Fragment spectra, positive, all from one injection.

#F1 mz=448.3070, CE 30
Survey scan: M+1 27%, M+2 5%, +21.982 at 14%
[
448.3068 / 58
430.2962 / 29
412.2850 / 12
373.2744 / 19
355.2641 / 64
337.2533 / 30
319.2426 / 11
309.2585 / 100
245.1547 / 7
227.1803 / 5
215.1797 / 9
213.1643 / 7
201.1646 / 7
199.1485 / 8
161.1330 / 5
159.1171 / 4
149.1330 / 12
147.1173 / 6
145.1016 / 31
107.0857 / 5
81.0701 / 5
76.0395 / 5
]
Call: Ion formula C26H42NO5+; adduct and structure open. Likely class: Steroids and steroid derivatives. Retention time: 4.0 min.
Peak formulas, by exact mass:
  m/z 448.3068 C26H42NO5+ precursor
  m/z 430.2962 C26H40NO4+
  m/z 412.2850 C26H38NO3+
  m/z 373.2744 C24H37O3+
  m/z 355.2641 C24H35O2+
  m/z 337.2533 C24H33O+
  m/z 319.2426 C24H31+
  m/z 309.2585 C23H33+
  m/z 245.1547 C16H21O2+
  m/z 227.1803 C17H23+
  m/z 215.1797 C16H23+
  m/z 213.1643 C16H21+
  m/z 201.1646 C15H21+
  m/z 199.1485 C15H19+
  m/z 161.1330 C12H17+
  m/z 159.1171 C12H15+
  m/z 149.1330 C11H17+
  m/z 147.1173 C11H15+
  m/z 145.1016 C11H13+
  m/z 107.0857 C8H11+
  m/z 81.0701 C6H9+
  m/z 76.0395 C2H6NO2+

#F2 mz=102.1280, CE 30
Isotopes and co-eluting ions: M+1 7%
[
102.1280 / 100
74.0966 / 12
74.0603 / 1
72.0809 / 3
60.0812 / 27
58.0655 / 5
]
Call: Ion formula C6H16N+; adduct and structure open. Likely class: Organonitrogen compounds. Retention time: 4.0 min.
Peak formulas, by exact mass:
  m/z 102.1280 C6H16N+ precursor
  m/z 74.0966 C4H12N+
  m/z 72.0809 C4H10N+
  m/z 60.0812 C3H10N+
  m/z 58.0655 C3H8N+

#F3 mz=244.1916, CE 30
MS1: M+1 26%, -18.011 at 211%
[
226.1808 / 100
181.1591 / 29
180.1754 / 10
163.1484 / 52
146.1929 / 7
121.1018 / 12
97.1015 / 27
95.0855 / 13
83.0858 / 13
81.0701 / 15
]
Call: C13H26NO3+; most likely C13H25NO3 as [M+H]+. No structure assigned. Likely class: Fatty Acyls. Retention time: 4.0 min.
Structure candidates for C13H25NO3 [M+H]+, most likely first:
  12-formamidododecanoic acid, O=CNCCCCCCCCCCCC(=O)O: 16%
  N-Undecanoylglycine, CCCCCCCCCCC(=O)NCC(=O)O: 9%
  13-amino-13-oxotridecanoic acid, NC(=O)CCCCCCCCCCCC(=O)O (in silico): 3%
  other: 72%
Peak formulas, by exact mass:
  m/z 226.1808 C13H24NO2+
  m/z 181.1591 C12H21O+
  m/z 180.1754 C12H22N+
  m/z 163.1484 C12H19+
  m/z 121.1018 C9H13+
  m/z 97.1015 C7H13+
  m/z 95.0855 C7H11+
  m/z 83.0858 C6H11+
  m/z 81.0701 C6H9+

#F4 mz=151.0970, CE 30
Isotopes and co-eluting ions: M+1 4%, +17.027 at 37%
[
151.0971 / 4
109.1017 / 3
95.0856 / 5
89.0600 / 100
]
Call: C6H15O4+; most likely C6H14O4 as [M+H]+. No structure assigned. Likely class: Organooxygen compounds. Retention time: 4.0 min.
Structure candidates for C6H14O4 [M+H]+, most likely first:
  Triethylene glycol, OCCOCCOCCO: 45%
  other: 55%
Peak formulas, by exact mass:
  m/z 151.0971 C6H15O4+ precursor
  m/z 89.0600 C4H9O2+

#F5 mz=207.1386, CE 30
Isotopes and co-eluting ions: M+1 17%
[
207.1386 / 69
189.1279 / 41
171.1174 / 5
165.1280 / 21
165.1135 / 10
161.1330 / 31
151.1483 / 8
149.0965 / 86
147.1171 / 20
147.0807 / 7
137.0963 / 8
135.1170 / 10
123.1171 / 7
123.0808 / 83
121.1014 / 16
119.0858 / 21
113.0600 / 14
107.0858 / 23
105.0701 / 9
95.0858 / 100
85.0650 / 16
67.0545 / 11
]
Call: Ion formula C13H19O2+; adduct and structure open. Retention time: 4.0 min.
Peak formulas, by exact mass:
  m/z 207.1386 C13H19O2+ precursor
  m/z 189.1279 C13H17O+
  m/z 171.1174 C13H15+
  m/z 165.1280 C11H17O+
  m/z 161.1330 C12H17+
  m/z 151.1483 C11H19+
  m/z 149.0965 C10H13O+
  m/z 147.1171 C11H15+
  m/z 147.0807 C10H11O+
  m/z 137.0963 C9H13O+
  m/z 135.1170 C10H15+
  m/z 123.1171 C9H15+
  m/z 123.0808 C8H11O+
  m/z 121.1014 C9H13+
  m/z 119.0858 C9H11+
  m/z 113.0600 C6H9O2+
  m/z 107.0858 C8H11+
  m/z 105.0701 C8H9+
  m/z 95.0858 C7H11+
  m/z 85.0650 C5H9O+
  m/z 67.0545 C5H7+

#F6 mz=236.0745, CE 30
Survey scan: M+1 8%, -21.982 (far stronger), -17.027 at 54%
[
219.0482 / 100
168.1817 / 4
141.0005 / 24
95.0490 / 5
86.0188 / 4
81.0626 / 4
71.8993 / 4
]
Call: Diphenylsulfone, O=S(=O)(c1ccccc1)c1ccccc1; C12H10O2S, [M+NH4]+. No standard was run. Likely class: Benzene and substituted derivatives. Retention time: 4.0 min.
Structure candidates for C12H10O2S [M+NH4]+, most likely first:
  Diphenylsulfone, O=S(=O)(c1ccccc1)c1ccccc1: 95%
  other: 5%
Peak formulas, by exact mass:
  m/z 219.0482 C12H11O2S+
  m/z 141.0005 C6H5O2S+ (*S(=O)(=O)c1ccccc1)
  m/z 95.0490 C6H7O+

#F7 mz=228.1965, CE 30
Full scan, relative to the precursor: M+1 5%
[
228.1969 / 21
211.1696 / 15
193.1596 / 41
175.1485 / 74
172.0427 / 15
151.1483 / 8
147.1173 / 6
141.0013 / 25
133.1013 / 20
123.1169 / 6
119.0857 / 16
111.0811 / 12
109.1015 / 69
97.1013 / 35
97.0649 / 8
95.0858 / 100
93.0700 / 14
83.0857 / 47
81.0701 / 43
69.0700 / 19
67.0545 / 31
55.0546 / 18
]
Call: Ion formula C13H26NO2+; adduct and structure open. Likely class: Fatty Acyls. Retention time: 4.0 min.
Peak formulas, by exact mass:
  m/z 228.1969 C13H26NO2+ precursor
  m/z 211.1696 C13H23O2+
  m/z 193.1596 C13H21O+
  m/z 175.1485 C13H19+
  m/z 151.1483 C11H19+
  m/z 147.1173 C11H15+
  m/z 133.1013 C10H13+
  m/z 123.1169 C9H15+
  m/z 119.0857 C9H11+
  m/z 111.0811 C7H11O+
  m/z 109.1015 C8H13+
  m/z 97.1013 C7H13+
  m/z 97.0649 C6H9O+
  m/z 95.0858 C7H11+
  m/z 93.0700 C7H9+
  m/z 83.0857 C6H11+
  m/z 81.0701 C6H9+
  m/z 69.0700 C5H9+
  m/z 67.0545 C5H7+
  m/z 55.0546 C4H7+

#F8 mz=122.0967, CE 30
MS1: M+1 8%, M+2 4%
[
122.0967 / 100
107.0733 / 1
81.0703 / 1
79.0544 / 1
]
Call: Ion formula C8H12N+; adduct and structure open. Retention time: 4.0 min.
Peak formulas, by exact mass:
  m/z 122.0967 C8H12N+ precursor
  m/z 107.0733 C7H9N+•
  m/z 81.0703 C6H9+
  m/z 79.0544 C6H7+

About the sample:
Source: Homo sapiens
MS platform: Thermo Q Exactive Plus Orbitrap
Time: time point 7
Method: HILIC, positive mode
Material: jejunum lumen supernatant
This injection: factor: Time point 7
Project: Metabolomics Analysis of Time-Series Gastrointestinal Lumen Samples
